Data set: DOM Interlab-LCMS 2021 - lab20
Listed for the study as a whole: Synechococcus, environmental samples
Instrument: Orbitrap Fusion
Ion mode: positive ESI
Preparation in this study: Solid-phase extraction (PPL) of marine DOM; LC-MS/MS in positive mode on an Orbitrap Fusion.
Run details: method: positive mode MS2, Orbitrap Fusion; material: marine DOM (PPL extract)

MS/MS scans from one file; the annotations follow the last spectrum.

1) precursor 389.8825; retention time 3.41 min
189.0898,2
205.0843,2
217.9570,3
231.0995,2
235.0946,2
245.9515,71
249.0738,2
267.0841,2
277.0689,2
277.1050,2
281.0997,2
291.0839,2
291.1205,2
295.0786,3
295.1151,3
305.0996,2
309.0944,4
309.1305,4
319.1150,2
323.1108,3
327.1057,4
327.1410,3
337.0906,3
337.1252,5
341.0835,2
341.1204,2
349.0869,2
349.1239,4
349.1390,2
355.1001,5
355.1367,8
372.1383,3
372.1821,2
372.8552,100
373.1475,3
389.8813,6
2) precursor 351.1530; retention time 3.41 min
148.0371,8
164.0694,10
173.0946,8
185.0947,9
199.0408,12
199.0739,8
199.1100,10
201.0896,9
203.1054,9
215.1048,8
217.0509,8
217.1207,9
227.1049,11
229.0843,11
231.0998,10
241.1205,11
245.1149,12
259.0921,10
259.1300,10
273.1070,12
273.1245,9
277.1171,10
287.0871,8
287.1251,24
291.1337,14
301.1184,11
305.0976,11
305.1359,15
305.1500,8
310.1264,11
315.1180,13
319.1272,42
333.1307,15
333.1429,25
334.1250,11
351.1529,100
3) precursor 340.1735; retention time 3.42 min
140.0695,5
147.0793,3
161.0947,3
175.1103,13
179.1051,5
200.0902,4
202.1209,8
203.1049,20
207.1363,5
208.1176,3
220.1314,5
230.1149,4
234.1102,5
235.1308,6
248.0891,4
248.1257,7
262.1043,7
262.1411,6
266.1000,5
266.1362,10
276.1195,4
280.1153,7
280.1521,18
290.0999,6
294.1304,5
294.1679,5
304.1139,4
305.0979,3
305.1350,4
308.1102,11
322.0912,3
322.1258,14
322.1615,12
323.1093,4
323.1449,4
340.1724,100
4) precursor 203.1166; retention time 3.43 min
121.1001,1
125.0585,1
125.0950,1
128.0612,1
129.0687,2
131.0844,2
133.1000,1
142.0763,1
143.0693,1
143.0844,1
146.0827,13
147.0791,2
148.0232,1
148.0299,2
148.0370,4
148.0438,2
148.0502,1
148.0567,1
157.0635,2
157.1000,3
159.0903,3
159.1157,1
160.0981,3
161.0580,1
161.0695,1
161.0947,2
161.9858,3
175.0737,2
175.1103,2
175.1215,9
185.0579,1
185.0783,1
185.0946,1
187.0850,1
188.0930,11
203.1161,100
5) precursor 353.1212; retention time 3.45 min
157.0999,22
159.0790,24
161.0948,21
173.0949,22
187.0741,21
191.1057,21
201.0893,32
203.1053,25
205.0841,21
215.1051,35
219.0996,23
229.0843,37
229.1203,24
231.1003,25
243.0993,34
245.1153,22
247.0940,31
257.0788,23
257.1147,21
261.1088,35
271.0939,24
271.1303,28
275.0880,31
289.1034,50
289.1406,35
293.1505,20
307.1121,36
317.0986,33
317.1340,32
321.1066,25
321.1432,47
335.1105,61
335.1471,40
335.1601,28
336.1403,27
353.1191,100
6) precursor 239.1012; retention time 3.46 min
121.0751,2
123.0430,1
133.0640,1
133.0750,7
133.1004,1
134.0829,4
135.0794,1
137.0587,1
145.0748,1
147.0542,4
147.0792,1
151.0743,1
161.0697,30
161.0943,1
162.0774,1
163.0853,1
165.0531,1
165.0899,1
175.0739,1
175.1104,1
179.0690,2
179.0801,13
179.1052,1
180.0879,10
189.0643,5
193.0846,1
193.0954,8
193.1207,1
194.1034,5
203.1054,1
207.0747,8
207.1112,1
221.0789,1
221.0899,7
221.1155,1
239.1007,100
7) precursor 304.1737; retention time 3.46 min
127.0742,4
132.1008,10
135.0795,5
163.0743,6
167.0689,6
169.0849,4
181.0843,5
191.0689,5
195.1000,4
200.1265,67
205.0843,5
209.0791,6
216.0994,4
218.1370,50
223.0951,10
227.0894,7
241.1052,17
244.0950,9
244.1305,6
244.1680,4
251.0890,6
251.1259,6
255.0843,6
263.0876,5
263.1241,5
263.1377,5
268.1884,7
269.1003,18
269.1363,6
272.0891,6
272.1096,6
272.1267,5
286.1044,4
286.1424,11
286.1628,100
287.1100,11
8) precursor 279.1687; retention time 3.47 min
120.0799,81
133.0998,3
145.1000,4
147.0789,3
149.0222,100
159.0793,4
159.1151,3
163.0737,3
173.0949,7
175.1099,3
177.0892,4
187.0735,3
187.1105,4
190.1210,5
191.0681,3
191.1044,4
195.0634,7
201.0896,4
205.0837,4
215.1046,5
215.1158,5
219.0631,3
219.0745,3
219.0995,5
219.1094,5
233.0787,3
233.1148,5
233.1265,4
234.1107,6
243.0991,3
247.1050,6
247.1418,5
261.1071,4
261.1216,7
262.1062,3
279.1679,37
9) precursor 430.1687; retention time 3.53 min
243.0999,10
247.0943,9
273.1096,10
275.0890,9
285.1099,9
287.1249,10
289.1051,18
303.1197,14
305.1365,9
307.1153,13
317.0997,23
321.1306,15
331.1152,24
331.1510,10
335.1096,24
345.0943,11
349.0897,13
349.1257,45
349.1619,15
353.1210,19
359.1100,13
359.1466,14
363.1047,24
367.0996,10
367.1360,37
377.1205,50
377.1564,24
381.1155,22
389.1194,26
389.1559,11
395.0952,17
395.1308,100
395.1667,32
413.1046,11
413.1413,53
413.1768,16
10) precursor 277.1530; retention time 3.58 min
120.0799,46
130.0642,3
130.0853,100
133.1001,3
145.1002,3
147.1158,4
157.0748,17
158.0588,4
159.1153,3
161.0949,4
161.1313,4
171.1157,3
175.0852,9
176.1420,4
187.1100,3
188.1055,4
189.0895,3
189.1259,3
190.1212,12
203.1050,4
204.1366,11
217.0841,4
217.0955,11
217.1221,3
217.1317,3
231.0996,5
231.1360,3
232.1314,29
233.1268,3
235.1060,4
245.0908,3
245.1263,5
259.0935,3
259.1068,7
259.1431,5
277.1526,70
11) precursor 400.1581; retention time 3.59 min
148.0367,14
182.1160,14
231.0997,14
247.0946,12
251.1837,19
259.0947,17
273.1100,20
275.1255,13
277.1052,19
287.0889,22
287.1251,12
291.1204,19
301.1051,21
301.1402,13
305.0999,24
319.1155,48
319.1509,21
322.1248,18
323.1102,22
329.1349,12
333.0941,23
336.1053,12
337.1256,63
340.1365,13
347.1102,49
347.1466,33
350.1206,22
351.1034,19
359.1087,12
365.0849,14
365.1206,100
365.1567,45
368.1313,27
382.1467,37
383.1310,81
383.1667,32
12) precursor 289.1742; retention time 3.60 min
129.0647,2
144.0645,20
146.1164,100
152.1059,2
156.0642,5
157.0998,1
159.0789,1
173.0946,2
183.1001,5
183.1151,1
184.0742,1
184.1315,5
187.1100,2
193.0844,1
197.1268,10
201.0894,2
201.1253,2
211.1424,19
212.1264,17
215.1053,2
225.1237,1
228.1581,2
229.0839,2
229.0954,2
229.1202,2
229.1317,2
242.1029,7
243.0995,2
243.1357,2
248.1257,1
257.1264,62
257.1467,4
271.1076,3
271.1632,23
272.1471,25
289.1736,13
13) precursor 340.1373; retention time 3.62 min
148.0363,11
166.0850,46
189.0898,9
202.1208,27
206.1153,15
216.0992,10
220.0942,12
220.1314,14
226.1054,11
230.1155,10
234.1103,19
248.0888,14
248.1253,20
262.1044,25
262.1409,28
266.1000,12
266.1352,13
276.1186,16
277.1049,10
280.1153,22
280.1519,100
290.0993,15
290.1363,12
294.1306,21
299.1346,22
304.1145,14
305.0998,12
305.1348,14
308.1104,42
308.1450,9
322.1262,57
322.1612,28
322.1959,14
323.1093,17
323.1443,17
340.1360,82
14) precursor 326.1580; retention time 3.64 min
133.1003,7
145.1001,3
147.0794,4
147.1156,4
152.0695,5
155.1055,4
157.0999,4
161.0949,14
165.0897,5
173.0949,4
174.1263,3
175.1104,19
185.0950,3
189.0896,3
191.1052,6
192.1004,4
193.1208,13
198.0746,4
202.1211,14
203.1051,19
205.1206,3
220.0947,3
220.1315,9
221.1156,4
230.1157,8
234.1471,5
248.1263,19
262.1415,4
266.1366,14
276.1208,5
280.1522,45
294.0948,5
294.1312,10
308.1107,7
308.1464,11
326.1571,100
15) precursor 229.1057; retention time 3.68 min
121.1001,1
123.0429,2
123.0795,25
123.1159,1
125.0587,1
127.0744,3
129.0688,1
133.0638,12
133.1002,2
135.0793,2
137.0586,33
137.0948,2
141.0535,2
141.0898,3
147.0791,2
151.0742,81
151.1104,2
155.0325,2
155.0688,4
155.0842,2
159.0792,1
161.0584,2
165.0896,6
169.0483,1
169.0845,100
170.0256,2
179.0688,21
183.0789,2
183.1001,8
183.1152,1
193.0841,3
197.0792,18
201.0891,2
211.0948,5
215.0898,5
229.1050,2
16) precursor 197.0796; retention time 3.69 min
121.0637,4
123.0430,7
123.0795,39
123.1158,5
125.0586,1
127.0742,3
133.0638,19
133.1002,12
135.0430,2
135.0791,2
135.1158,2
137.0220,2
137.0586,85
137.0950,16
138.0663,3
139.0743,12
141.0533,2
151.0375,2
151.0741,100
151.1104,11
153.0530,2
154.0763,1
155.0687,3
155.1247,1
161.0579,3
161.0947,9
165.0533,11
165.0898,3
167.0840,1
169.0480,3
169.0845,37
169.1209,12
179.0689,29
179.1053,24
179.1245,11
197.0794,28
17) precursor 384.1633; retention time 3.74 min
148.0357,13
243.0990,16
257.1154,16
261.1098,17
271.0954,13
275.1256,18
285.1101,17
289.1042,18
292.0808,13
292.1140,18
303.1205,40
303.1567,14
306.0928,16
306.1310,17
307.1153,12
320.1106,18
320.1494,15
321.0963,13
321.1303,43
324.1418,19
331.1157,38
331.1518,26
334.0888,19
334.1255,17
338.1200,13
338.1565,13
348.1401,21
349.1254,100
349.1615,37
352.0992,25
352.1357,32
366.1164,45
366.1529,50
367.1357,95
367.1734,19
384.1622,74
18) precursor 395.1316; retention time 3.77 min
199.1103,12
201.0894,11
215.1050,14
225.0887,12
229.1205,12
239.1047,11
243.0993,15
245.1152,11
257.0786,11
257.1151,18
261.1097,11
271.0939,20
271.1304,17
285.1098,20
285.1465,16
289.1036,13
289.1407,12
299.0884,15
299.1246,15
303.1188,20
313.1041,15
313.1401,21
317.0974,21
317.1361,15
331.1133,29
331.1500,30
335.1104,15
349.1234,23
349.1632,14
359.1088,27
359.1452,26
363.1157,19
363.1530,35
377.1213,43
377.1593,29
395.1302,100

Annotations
1 (389.8825): Unknown.
2 (351.1530): Best ion formula, uncertain: C17H23N2O6+.
Peak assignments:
164.0694: C9H10NO2+
173.0946: C12H13O+
185.0947: C13H13O+
199.0739: C13H11O2+
199.1100: C14H15O+
201.0896: C13H13O2+
203.1054: C13H15O2+
215.1048: C14H15O2+
217.1207: C14H17O2+
227.1049: C15H15O2+
229.0843: C14H13O3+
231.0998: C14H15O3+
241.1205: C16H17O2+
245.1149: C15H17O3+
259.1300: C16H19O3+ (CH4N2O3 lost)
277.1171: C14H17N2O4+ (C3H6O2 lost)
310.1264: C15H20NO6+ (C2H3N lost)
319.1272: C16H19N2O5+ (CH4O lost)
333.1429: C17H21N2O5+ (H2O lost)
334.1250: C17H20NO6+ (NH3 lost)
351.1529: C17H23N2O6+ precursor
3 (340.1735): Ion formula C17H26NO6+; adduct and structure open. (p = 1.00).
Peak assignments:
140.0695: C7H10NO2+
147.0793: C10H11O+
161.0947: C11H13O+
175.1103: C12H15O+
179.1051: C11H15O2+
200.0902: C9H14NO4+
202.1209: C13H16NO+
203.1049: C13H15O2+
207.1363: C13H19O2+
220.1314: C13H18NO2+
230.1149: C14H16NO2+
234.1102: C13H16NO3+
235.1308: C14H19O3+
248.1257: C14H18NO3+ (C3H8O3 lost)
262.1043: C14H16NO4+ (C3H10O2 lost)
262.1411: C15H20NO3+ (C2H6O3 lost)
266.1000: C13H16NO5+ (C4H10O lost)
266.1362: C14H20NO4+ (C3H6O2 lost)
280.1153: C14H18NO5+ (C3H8O lost)
280.1521: C15H22NO4+ (C2H4O2 lost)
294.1304: C15H20NO5+ (C2H6O lost)
294.1679: C16H24NO4+ (CH2O2 lost)
305.1350: C17H21O5+ (H2O + NH3 lost)
322.1615: C17H24NO5+ (H2O lost)
340.1724: C17H26NO6+ precursor
4 (203.1166): Ion formula C12H15N2O+; adduct and structure open.
Peak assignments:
121.1001: C9H13+ (C3H2N2O lost)
125.0950: C8H13O+ (C4H2N2 lost)
129.0687: C10H9+ (C2H6N2O lost)
131.0844: C10H11+ (C2H4N2O lost)
133.1000: C10H13+ (C2H2N2O lost)
143.0844: C11H11+ (CH4N2O lost)
146.0827: C9H10N2+•
147.0791: C10H11O+ (C2H4N2 lost)
157.0635: C11H9O+ (CH6N2 lost)
159.0903: C10H11N2+ (C2H4O lost)
160.0981: C10H12N2+•
161.0695: C9H9N2O+ (C3H6 lost)
161.0947: C11H13O+ (CH2N2 lost)
175.1215: C11H15N2+ (CO lost)
187.0850: C11H11N2O+ (CH4 lost)
188.0930: C11H12N2O+•
203.1161: C12H15N2O+ precursor
5 (353.1212): C17H21O8+; most likely C17H20O8 as [M+H]+. No structure assigned.
Peak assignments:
157.0999: C12H13+
159.0790: C11H11O+
161.0948: C11H13O+
173.0949: C12H13O+
187.0741: C12H11O2+
191.1057: C12H15O2+
201.0893: C13H13O2+
203.1053: C13H15O2+
205.0841: C12H13O3+
215.1051: C14H15O2+
219.0996: C13H15O3+
229.0843: C14H13O3+
229.1203: C15H17O2+
231.1003: C14H15O3+
243.0993: C15H15O3+
245.1153: C15H17O3+
247.0940: C14H15O4+
257.0788: C15H13O4+ (C2H8O4 lost)
257.1147: C16H17O3+ (CH4O5 lost)
271.0939: C16H15O4+ (CH6O4 lost)
317.0986: C17H17O6+ (2 H2O lost)
335.1105: C17H19O7+ (H2O lost)
353.1191: C17H21O8+ precursor
6 (239.1012): Ion formula C11H15N2O4+; adduct and structure open.
Peak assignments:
121.0751: C7H9N2+
133.0750: C8H9N2+
134.0829: C8H10N2+•
145.0748: C9H9N2+ (C2H6O4 lost)
147.0542: C8H7N2O+ (C3H8O3 lost)
151.0743: C9H11O2+ (C2H4N2O2 lost)
161.0697: C9H9N2O+ (C2H6O3 lost)
179.0690: C10H11O3+ (CH4N2O lost)
179.0801: C9H11N2O2+ (C2H4O2 lost)
180.0879: C9H12N2O2+•
189.0643: C10H9N2O2+ (CH6O2 lost)
193.0954: C10H13N2O2+ (CH2O2 lost)
194.1034: C10H14N2O2+•
207.0747: C10H11N2O3+ (CH4O lost)
221.0899: C11H13N2O3+ (H2O lost)
239.1007: C11H15N2O4+ precursor
7 (304.1737): C14H26NO6+; most likely C14H25NO6 as [M+H]+. No structure assigned.
Peak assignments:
127.0742: C7H11O2+
132.1008: C6H14NO2+
135.0795: C9H11O+
163.0743: C10H11O2+
167.0689: C9H11O3+
191.0689: C11H11O3+
195.1000: C11H15O3+
200.1265: C10H18NO3+
205.0843: C12H13O3+ (C2H13NO3 lost)
209.0791: C11H13O4+ (C3H13NO2 lost)
216.0994: C13H14NO2+ (CH12O4 lost)
218.1370: C10H20NO4+ (C4H6O2 lost)
223.0951: C12H15O4+ (C2H11NO2 lost)
227.0894: C11H15O5+ (C3H11NO lost)
241.1052: C12H17O5+ (C2H9NO lost)
251.1259: C14H19O4+ (2 H2O + NH3 lost)
269.1363: C14H21O5+ (H2O + NH3 lost)
286.1628: C14H24NO5+ (H2O lost)
8 (279.1687): C15H23N2O3+; most likely C15H22N2O3 as [M+H]+. No structure assigned. (p = 0.79).
Peak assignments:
120.0799: C8H10N+
149.0222: C8H5O3+
159.0793: C11H11O+
173.0949: C12H13O+
190.1210: C12H16NO+ (C3H7NO2 lost)
215.1046: C14H15O2+ (CH8N2O lost)
215.1158: C13H15N2O+ (C2H8O2 lost)
219.0995: C13H15O3+ (C2H8N2 lost)
233.1148: C14H17O3+ (CH6N2 lost)
234.1107: C13H16NO3+ (C2H7N lost)
247.1418: C14H19N2O2+ (CH4O lost)
279.1679: C15H23N2O3+ precursor
9 (430.1687): C19H28NO10+; most likely C19H24O10 as [M+NH4]+. No structure assigned.
Peak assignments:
247.0943: C14H15O4+
273.1096: C16H17O4+
285.1099: C17H17O4+
287.1249: C17H19O4+
289.1051: C16H17O5+
303.1197: C17H19O5+
305.1365: C17H21O5+
307.1153: C16H19O6+
317.0997: C17H17O6+
321.1306: C17H21O6+
331.1152: C18H19O6+ (CH9NO4 lost)
335.1096: C17H19O7+ (C2H9NO3 lost)
345.0943: C18H17O7+ (CH11NO3 lost)
349.0897: C17H17O8+ (C2H11NO2 lost)
349.1257: C18H21O7+ (CH7NO3 lost)
353.1210: C17H21O8+ (C2H7NO2 lost)
359.1100: C19H19O7+ (H9NO3 lost)
363.1047: C18H19O8+ (CH9NO2 lost)
367.0996: C17H19O9+ (C2H9NO lost)
367.1360: C18H23O8+ (CH5NO2 lost)
377.1205: C19H21O8+ (2 H2O + NH3 lost)
381.1155: C18H21O9+ (CH7NO lost)
395.1308: C19H23O9+ (H2O + NH3 lost)
413.1413: C19H25O10+ (NH3 lost)
10 (277.1530): Best ion formula, uncertain: C15H21N2O3+.
Peak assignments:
120.0799: C8H10N+
130.0853: C6H12NO2+
147.1158: C11H15+
157.0748: C10H9N2+
158.0588: C10H8NO+
161.0949: C11H13O+
175.0852: C10H11N2O+
190.1212: C12H16NO+ (C3H5NO2 lost)
204.1366: C13H18NO+ (C2H3NO2 lost)
217.0841: C13H13O3+ (C2H8N2 lost)
217.0955: C12H13N2O2+ (C3H8O lost)
231.0996: C14H15O3+ (CH6N2 lost)
232.1314: C14H18NO2+ (CH3NO lost)
245.1263: C14H17N2O2+ (CH4O lost)
277.1526: C15H21N2O3+ precursor
11 (400.1581): Ion formula C18H26NO9+; adduct and structure open. (p = 1.00).
Peak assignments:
182.1160: C10H16NO2+
231.0997: C14H15O3+
247.0946: C14H15O4+
259.0947: C15H15O4+
273.1100: C16H17O4+
275.1255: C16H19O4+
277.1052: C15H17O5+
287.0889: C16H15O5+
287.1251: C17H19O4+
291.1204: C16H19O5+
301.1051: C17H17O5+ (CH9NO4 lost)
305.0999: C16H17O6+ (C2H9NO3 lost)
319.1155: C17H19O6+ (CH7NO3 lost)
323.1102: C16H19O7+ (C2H7NO2 lost)
333.0941: C17H17O7+ (CH9NO2 lost)
336.1053: C16H18NO7+ (C2H8O2 lost)
337.1256: C17H21O7+ (CH5NO2 lost)
340.1365: C16H22NO7+ (C2H4O2 lost)
347.1102: C18H19O7+ (2 H2O + NH3 lost)
350.1206: C17H20NO7+ (CH6O2 lost)
365.1206: C18H21O8+ (H2O + NH3 lost)
368.1313: C17H22NO8+ (CH4O lost)
382.1467: C18H24NO8+ (H2O lost)
383.1310: C18H23O9+ (NH3 lost)
12 (289.1742): C13H25N2O5+; most likely C13H24N2O5 as [M+H]+. No structure assigned. Likely class: Carboxylic acids and derivatives. (p = 0.96).
Peak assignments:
144.0645: C6H10NO3+
146.1164: C7H16NO2+
156.0642: C7H10NO3+
183.1001: C10H15O3+
184.1315: C10H18NO2+
197.1268: C10H17N2O2+ (C3H8O3 lost)
211.1424: C11H19N2O2+ (C2H6O3 lost)
212.1264: C11H18NO3+ (C2H7NO2 lost)
271.1632: C13H23N2O4+ (H2O lost)
272.1471: C13H22NO5+ (NH3 lost)
289.1736: C13H25N2O5+ precursor
Structure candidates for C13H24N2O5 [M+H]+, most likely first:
COC(=O)C(N)CCC(=O)NC(CC(C)C)C(=O)OC (in silico), p=12%
none of these, p=88%
13 (340.1373): Ion formula C16H22NO7+; adduct and structure open. (p = 0.99).
Peak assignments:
166.0850: C9H12NO2+
189.0898: C12H13O2+
202.1208: C13H16NO+
206.1153: C12H16NO2+
220.0942: C12H14NO3+
220.1314: C13H18NO2+
226.1054: C11H16NO4+
230.1155: C14H16NO2+
234.1103: C13H16NO3+
248.0888: C13H14NO4+ (C3H8O3 lost)
248.1253: C14H18NO3+ (C2H4O4 lost)
262.1044: C14H16NO4+ (C2H6O3 lost)
262.1409: C15H20NO3+ (CH2O4 lost)
266.1000: C13H16NO5+ (C3H6O2 lost)
277.1049: C15H17O5+ (CH5NO2 lost)
280.1153: C14H18NO5+ (C2H4O2 lost)
290.0993: C15H16NO5+ (CH6O2 lost)
294.1306: C15H20NO5+ (CH2O2 lost)
299.1346: C14H21NO6+•
305.0998: C16H17O6+ (H2O + NH3 lost)
308.1104: C15H18NO6+ (CH4O lost)
322.1262: C16H20NO6+ (H2O lost)
323.1093: C16H19O7+ (NH3 lost)
340.1360: C16H22NO7+ precursor
14 (326.1580): C16H24NO6+; most likely C16H23NO6 as [M+H]+. No structure assigned. Likely class: Carboxylic acids and derivatives.
Peak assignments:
133.1003: C10H13+
145.1001: C11H13+
147.0794: C10H11O+
147.1156: C11H15+
152.0695: C8H10NO2+
155.1055: C9H15O2+
157.0999: C12H13+
161.0949: C11H13O+
165.0897: C10H13O2+
173.0949: C12H13O+
174.1263: C12H16N+
175.1104: C12H15O+
185.0950: C13H13O+
189.0896: C12H13O2+
191.1052: C12H15O2+
192.1004: C11H14NO2+
193.1208: C12H17O2+
198.0746: C9H12NO4+
202.1211: C13H16NO+
203.1051: C13H15O2+
205.1206: C13H17O2+
220.0947: C12H14NO3+
220.1315: C13H18NO2+
221.1156: C13H17O3+
230.1157: C14H16NO2+ (C2H8O4 lost)
234.1471: C14H20NO2+ (C2H4O4 lost)
248.1263: C14H18NO3+ (C2H6O3 lost)
262.1415: C15H20NO3+ (CH2O2 + H2O lost)
266.1366: C14H20NO4+ (C2H4O2 lost)
276.1208: C15H18NO4+ (CH6O2 lost)
280.1522: C15H22NO4+ (CH2O2 lost)
294.1312: C15H20NO5+ (CH4O lost)
308.1464: C16H22NO5+ (H2O lost)
326.1571: C16H24NO6+ precursor
15 (229.1057): C11H17O5+; most likely C11H16O5 as [M+H]+. No structure assigned. (p = 0.96).
Peak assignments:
123.0795: C8H11O+
133.0638: C9H9O+ (C2H8O4 lost)
137.0586: C8H9O2+ (C3H8O3 lost)
151.0742: C9H11O2+ (C2H6O3 lost)
155.0688: C8H11O3+ (C3H6O2 lost)
165.0896: C10H13O2+ (CH2O2 + H2O lost)
169.0845: C9H13O3+ (C2H4O2 lost)
179.0688: C10H11O3+ (CH6O2 lost)
183.1001: C10H15O3+ (CH2O2 lost)
197.0792: C10H13O4+ (CH4O lost)
211.0948: C11H15O4+ (H2O lost)
215.0898: C10H15O5+ (CH2 lost)
229.1050: C11H17O5+ precursor
16 (197.0796): Ion formula C10H13O4+; adduct and structure open.
Peak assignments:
123.0430: C7H7O2+ (C3H6O2 lost)
123.0795: C8H11O+ (C2H2O3 lost)
133.0638: C9H9O+ (CH2O2 + H2O lost)
137.0586: C8H9O2+ (C2H4O2 lost)
139.0743: C8H11O2+ (C2H2O2 lost)
151.0741: C9H11O2+ (CH2O2 lost)
165.0533: C9H9O3+ (CH4O lost)
169.0845: C9H13O3+ (CO lost)
179.0689: C10H11O3+ (H2O lost)
197.0794: C10H13O4+ precursor
17 (384.1633): Ion formula C18H26NO8+; adduct and structure open. (p = 1.00).
Peak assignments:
243.0990: C15H15O3+
257.1154: C16H17O3+
261.1098: C15H17O4+
275.1256: C16H19O4+
285.1101: C17H17O4+ (CH9NO4 lost)
289.1042: C16H17O5+ (C2H9NO3 lost)
303.1205: C17H19O5+ (CH7NO3 lost)
306.1310: C16H20NO5+ (C2H6O3 lost)
307.1153: C16H19O6+ (C2H7NO2 lost)
320.1106: C16H18NO6+ (C2H8O2 lost)
321.1303: C17H21O6+ (CH5NO2 lost)
324.1418: C16H22NO6+ (C2H4O2 lost)
331.1157: C18H19O6+ (2 H2O + NH3 lost)
334.1255: C17H20NO6+ (CH6O2 lost)
338.1200: C16H20NO7+ (C2H6O lost)
338.1565: C17H24NO6+ (CH2O2 lost)
349.1254: C18H21O7+ (H2O + NH3 lost)
352.1357: C17H22NO7+ (CH4O lost)
366.1529: C18H24NO7+ (H2O lost)
367.1357: C18H23O8+ (NH3 lost)
384.1622: C18H26NO8+ precursor
18 (395.1316): C19H23O9+; most likely C19H22O9 as [M+H]+. No structure assigned. (p = 0.93).
Peak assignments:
199.1103: C14H15O+
201.0894: C13H13O2+
215.1050: C14H15O2+
225.0887: C15H13O2+
229.1205: C15H17O2+
239.1047: C16H15O2+
243.0993: C15H15O3+
245.1152: C15H17O3+
257.0786: C15H13O4+
257.1151: C16H17O3+
261.1097: C15H17O4+
271.0939: C16H15O4+
271.1304: C17H19O3+
285.1098: C17H17O4+
289.1407: C17H21O4+
299.0884: C17H15O5+ (C2H8O4 lost)
299.1246: C18H19O4+ (CH4O5 lost)
313.1041: C18H17O5+ (CH6O4 lost)
317.1361: C18H21O5+ (CH2O4 lost)
335.1104: C17H19O7+ (C2H4O2 lost)
359.1088: C19H19O7+ (2 H2O lost)
377.1213: C19H21O8+ (H2O lost)
395.1302: C19H23O9+ precursor
